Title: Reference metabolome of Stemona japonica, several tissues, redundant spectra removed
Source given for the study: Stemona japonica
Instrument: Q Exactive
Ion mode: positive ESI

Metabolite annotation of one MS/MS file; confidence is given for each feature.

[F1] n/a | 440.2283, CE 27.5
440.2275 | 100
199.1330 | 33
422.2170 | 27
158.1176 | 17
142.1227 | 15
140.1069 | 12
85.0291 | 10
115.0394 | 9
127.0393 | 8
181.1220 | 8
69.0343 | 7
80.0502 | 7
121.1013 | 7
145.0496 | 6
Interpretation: Ion formula C22H34NO8+; adduct and structure open. (p = 0.94).
Peak assignments: 69.0343 C4H5O+ | 80.0502 C5H6N+ | 85.0291 C4H5O2+ | 115.0394 C5H7O3+ | 121.1013 C9H13+ | 127.0393 C6H7O3+ | 140.1069 C8H14NO+ | 142.1227 C8H16NO+ | 145.0496 C6H9O4+ | 158.1176 C8H16NO2+ | 181.1220 C11H17O2+ | 199.1330 C11H19O3+ | 422.2170 C22H32NO7+ (H2O lost) | 440.2275 precursor

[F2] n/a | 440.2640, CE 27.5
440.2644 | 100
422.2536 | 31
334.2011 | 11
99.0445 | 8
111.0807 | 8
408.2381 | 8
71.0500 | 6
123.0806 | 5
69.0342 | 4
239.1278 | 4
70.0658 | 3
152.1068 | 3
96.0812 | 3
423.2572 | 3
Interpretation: Ion formula C23H38NO7+; adduct and structure open. (p = 1.00).
Peak assignments: 69.0342 C4H5O+ | 70.0658 C4H8N+ | 71.0500 C4H7O+ | 96.0812 C6H10N+ | 99.0445 C5H7O2+ | 111.0807 C7H11O+ | 123.0806 C8H11O+ | 152.1068 C9H14NO+ | 239.1278 C13H19O4+ | 334.2011 C19H28NO4+ (C4H10O3 lost) | 408.2381 C22H34NO6+ (CH4O lost) | 422.2536 C23H36NO6+ (H2O lost) | 440.2644 precursor

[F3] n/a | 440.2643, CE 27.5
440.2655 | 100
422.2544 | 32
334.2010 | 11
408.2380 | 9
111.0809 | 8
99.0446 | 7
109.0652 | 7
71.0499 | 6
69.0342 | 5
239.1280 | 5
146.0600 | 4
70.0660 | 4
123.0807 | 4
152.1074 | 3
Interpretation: Ion formula C23H38NO7+; adduct and structure open. (p = 1.00).
Peak assignments: 69.0342 C4H5O+ | 70.0660 C4H8N+ | 71.0499 C4H7O+ | 99.0446 C5H7O2+ | 109.0652 C7H9O+ | 111.0809 C7H11O+ | 123.0807 C8H11O+ | 146.0600 C9H8NO+ | 152.1074 C9H14NO+ | 239.1280 C13H19O4+ | 334.2010 C19H28NO4+ (C4H10O3 lost) | 408.2380 C22H34NO6+ (CH4O lost) | 422.2544 C23H36NO6+ (H2O lost) | 440.2655 precursor

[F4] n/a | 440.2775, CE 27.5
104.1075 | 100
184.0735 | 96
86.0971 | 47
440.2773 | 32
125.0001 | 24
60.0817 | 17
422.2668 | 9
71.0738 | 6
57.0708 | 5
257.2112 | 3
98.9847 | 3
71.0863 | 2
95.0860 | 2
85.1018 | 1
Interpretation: lysophosphatidylcholine; LPC 12:0; C20H42NO7P; [M+H]+. Branching and the place of the chain on the backbone are not determined.
Peak assignments: 57.0708 C4H9+ | 60.0817 C3H10N+ | 86.0971 C5H12N+ | 104.1075 C5H14NO+ | 125.0001 C2H6O4P+ | 184.0735 C5H15NO4P+ | 422.2668 C20H41NO6P+ (H2O lost) | 440.2773 precursor

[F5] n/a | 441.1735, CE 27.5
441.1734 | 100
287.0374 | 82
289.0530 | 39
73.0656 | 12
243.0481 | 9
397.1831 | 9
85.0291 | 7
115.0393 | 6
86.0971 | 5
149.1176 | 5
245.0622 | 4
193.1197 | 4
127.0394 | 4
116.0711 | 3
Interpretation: C19H30NaO10+; most likely C19H30O10 as [M+Na]+. No structure assigned. (p = 0.94).
Peak assignments: 73.0656 C4H9O+ | 85.0291 C4H5O2+ | 115.0393 C5H7O3+ | 127.0394 C6H7O3+ | 149.1176 C7H17O3+ | 193.1197 C10H18NaO2+ | 243.0481 C8H12NaO7+ (C11H18O3 lost) | 287.0374 C9H12NaO9+ (C10H18O lost) | 289.0530 C9H14NaO9+ (C10H16O lost) | 397.1831 C18H30NaO8+ (CO2 lost) | 441.1734 precursor

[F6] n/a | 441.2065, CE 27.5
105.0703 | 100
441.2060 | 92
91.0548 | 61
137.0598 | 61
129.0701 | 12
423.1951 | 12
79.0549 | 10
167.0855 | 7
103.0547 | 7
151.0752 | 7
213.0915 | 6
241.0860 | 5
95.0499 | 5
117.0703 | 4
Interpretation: Ion formula probably C29H29O4+. (p = 0.61).
Peak assignments: 79.0549 C6H7+ | 91.0548 C7H7+ | 95.0499 C6H7O+ | 103.0547 C8H7+ | 105.0703 C8H9+ | 117.0703 C9H9+ | 129.0701 C10H9+ | 137.0598 C8H9O2+ | 151.0752 C9H11O2+ | 167.0855 C13H11+ | 213.0915 C14H13O2+ | 241.0860 C15H13O3+ | 423.1951 C29H27O3+ (H2O lost) | 441.2060 precursor

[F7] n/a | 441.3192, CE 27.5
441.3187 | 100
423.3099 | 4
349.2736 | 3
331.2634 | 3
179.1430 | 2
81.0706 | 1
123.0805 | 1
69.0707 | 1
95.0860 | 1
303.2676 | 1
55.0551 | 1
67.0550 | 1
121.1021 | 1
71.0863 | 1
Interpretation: C25H45O6+; most likely C25H44O6 as [M+H]+. No structure assigned. (p = 0.91).
Possible structures for C25H44O6 [M+H]+ (probability): 2,3-dihydroxypropyl (Z)-9,10-diacetyloctadec-9-enoate, CCCCCCCCC(C(C)=O)=C(CCCCCCCC(=O)OCC(O)CO)C(C)=O: 0.11 | none of these: 0.89
Peak assignments: 55.0551 C4H7+ | 67.0550 C5H7+ | 69.0707 C5H9+ | 71.0863 C5H11+ | 81.0706 C6H9+ | 95.0860 C7H11+ | 121.1021 C9H13+ | 123.0805 C8H11O+ | 179.1430 C12H19O+ | 303.2676 C21H35O+ (C4H10O5 lost) | 331.2634 C22H35O2+ (C3H10O4 lost) | 349.2736 C22H37O3+ (C3H8O3 lost) | 423.3099 C25H43O5+ (H2O lost) | 441.3187 precursor

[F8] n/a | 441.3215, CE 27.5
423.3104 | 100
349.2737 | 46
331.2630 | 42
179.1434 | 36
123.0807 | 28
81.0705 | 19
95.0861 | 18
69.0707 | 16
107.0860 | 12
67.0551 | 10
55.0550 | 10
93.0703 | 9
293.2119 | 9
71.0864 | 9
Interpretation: C25H45O6+; most likely C25H44O6 as [M+H]+. No structure assigned. (p = 0.94).
Possible structures for C25H44O6 [M+H]+ (probability): 2,3-dihydroxypropyl (Z)-9,10-diacetyloctadec-9-enoate, CCCCCCCCC(C(C)=O)=C(CCCCCCCC(=O)OCC(O)CO)C(C)=O: 0.11 | none of these: 0.89
Peak assignments: 55.0550 C4H7+ | 67.0551 C5H7+ | 69.0707 C5H9+ | 71.0864 C5H11+ | 81.0705 C6H9+ | 93.0703 C7H9+ | 95.0861 C7H11+ | 107.0860 C8H11+ | 123.0807 C8H11O+ | 179.1434 C12H19O+ | 293.2119 C18H29O3+ (C7H16O3 lost) | 331.2630 C22H35O2+ (C3H10O4 lost) | 349.2737 C22H37O3+ (C3H8O3 lost) | 423.3104 C25H43O5+ (H2O lost)
